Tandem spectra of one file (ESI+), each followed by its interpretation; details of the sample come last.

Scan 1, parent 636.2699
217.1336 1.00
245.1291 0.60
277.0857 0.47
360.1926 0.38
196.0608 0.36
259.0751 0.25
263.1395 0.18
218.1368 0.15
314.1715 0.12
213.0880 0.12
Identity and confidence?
Ion C29H42N5O9S+, likely [M+H]+ of C29H41N5O9S; structure open. Class: Polypeptides. Elutes at 2.8 min.
Assigned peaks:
  m/z 314.1715 C14H24N3O5+
  m/z 263.1395 C14H19N2O3+
  m/z 245.1291 C14H17N2O2+
  m/z 217.1336 C13H17N2O+
  m/z 213.0880 C9H13N2O4+
  m/z 196.0608 C9H10NO4+
Possible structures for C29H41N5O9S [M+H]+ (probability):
  CS(=O)CCC(NC(=O)C(N)CCC(=O)O)C(=O)N1CCCC1C(=O)NC(Cc1ccccc1)C(=O)N1CCCC1C(=O)O (in silico): 0.22
  something else: 0.78

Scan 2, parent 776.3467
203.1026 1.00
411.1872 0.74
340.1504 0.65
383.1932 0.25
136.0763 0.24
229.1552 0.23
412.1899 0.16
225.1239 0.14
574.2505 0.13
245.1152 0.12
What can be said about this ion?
Ion C35H50N7O13+, likely [M+H]+ of C35H49N7O13; structure open. Elutes at 2.9 min.
Assigned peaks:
  m/z 340.1504 C15H22N3O6+
  m/z 229.1552 C11H21N2O3+
  m/z 225.1239 C11H17N2O3+
  m/z 203.1026 C8H15N2O4+
  m/z 136.0763 C8H10NO+
Possible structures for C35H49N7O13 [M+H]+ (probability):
  CC(C)CC(NC(=O)C1CCC(=O)N1)C(=O)NC(CC(=O)O)C(=O)NC(C)C(=O)NC(Cc1ccc(O)cc1)C(=O)N1CCCC1C(=O)NC(CO)C(=O)O (in silico): 0.10
  something else: 0.90

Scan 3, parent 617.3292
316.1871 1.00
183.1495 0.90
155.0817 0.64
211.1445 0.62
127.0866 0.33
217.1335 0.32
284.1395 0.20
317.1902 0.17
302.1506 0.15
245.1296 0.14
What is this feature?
Ion C30H45N6O8+, likely [M+H]+ of C30H44N6O8; structure open. Class: Polypeptides. Elutes at 3.0 min.
Assigned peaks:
  m/z 316.1871 C14H26N3O5+
  m/z 302.1506 C16H20N3O3+
  m/z 284.1395 C16H18N3O2+
  m/z 245.1296 C14H17N2O2+
  m/z 217.1335 C13H17N2O+
  m/z 211.1445 C11H19N2O2+
  m/z 183.1495 C10H19N2O+
  m/z 155.0817 C7H11N2O2+
  m/z 127.0866 C6H11N2O+
Possible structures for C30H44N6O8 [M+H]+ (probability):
  CC(C)CC(NC(=O)C1CCCN1C(=O)C(Cc1ccccc1)NC(=O)C1CCCN1C(=O)CN)C(=O)NC(CO)C(=O)O (in silico): 0.08
  CCC(C)C(NC(=O)C1CCCN1C(=O)C(Cc1ccccc1)NC(=O)C1CCCN1C(=O)CN)C(=O)NC(CO)C(=O)O (in silico): 0.08
  something else: 0.84

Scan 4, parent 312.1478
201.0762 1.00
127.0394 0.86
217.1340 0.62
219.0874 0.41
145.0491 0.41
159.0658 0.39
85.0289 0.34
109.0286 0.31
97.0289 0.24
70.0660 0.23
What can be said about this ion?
The ion is C12H26NO6S+. Elutes at 3.1 min.
Assigned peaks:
  m/z 219.0874 C9H15O6+ (C3H11NS lost)
  m/z 201.0762 C9H13O5+
  m/z 159.0658 C7H11O4+
  m/z 145.0491 C6H9O4+
  m/z 127.0394 C6H7O3+
  m/z 109.0286 C6H5O2+
  m/z 97.0289 C5H5O2+
  m/z 85.0289 C4H5O2+

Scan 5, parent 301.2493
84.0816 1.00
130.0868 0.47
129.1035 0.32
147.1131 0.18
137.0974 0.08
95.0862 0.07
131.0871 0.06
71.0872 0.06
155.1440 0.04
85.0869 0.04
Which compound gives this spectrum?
[M+H]+, C16H32N2O3, CCCCCCCCCC(=O)NC(CCCCN)C(=O)O, Lys-C10:0 [level 2] The spectrum does not separate it from C10:0 N-Acyl Lysine (CCCCCCCCCC(=O)NCCCCC(N)C(=O)O). Elutes at 3.6 min.
Assigned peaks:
  m/z 155.1440 C10H19O+
  m/z 147.1131 C6H15N2O2+
  m/z 130.0868 C6H12NO2+
  m/z 129.1035 C6H13N2O+
  m/z 95.0862 C7H11+
  m/z 84.0816 C5H10N+

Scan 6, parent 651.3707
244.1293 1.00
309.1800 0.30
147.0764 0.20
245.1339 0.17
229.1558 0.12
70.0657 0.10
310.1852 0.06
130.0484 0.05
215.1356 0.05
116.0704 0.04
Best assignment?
The ion is C31H51N6O9+. Elutes at 3.8 min.
Assigned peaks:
  m/z 244.1293 C10H18N3O4+
  m/z 229.1558 C11H21N2O3+
  m/z 147.0764 C5H11N2O3+
  m/z 116.0704 C5H10NO2+
  m/z 70.0657 C4H8N+

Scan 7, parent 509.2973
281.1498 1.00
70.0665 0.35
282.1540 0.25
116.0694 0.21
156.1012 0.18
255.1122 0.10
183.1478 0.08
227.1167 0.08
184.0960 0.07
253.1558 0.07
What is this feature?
Ion C25H41N4O7+, likely [M+H]+ of C25H40N4O7; structure open. Elutes at 3.8 min.
Assigned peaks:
  m/z 281.1498 C14H21N2O4+
  m/z 255.1122 C15H15N2O2+
  m/z 253.1558 C13H21N2O3+

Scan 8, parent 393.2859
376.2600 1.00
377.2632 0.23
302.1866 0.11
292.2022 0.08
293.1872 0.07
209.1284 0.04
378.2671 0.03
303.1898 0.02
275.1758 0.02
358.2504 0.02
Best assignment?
The ion is C21H37N4O3+. Elutes at 4.5 min.
Assigned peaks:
  m/z 376.2600 C21H34N3O3+ (NH3 lost)
  m/z 302.1866 C19H26O3+•
  m/z 293.1872 C16H25N2O3+
  m/z 292.2022 C16H26N3O2+
  m/z 209.1284 C11H17N2O2+

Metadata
Organism or sample type: Escherichia coli
MS platform: impact HD
Study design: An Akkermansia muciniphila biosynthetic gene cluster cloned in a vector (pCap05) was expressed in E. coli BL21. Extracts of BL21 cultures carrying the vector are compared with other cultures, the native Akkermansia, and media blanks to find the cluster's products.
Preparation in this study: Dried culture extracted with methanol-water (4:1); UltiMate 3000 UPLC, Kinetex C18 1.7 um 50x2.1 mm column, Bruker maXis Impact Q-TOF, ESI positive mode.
Extract: methanol-water (4:1)
Data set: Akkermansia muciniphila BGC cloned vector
Keywords: Gut microbiome, Akkermansia muciniphila
